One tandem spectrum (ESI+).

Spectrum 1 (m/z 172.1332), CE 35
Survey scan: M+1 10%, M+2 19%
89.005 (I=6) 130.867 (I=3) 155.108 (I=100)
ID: Ion formula C9H18NO2+; adduct and structure open. Confidence 0.90. Retention 23.9 min.
Peak assignments: 155.108 C9H15O2+ loss of NH3

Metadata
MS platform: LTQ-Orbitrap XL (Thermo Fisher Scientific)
This injection: blank injection
Title: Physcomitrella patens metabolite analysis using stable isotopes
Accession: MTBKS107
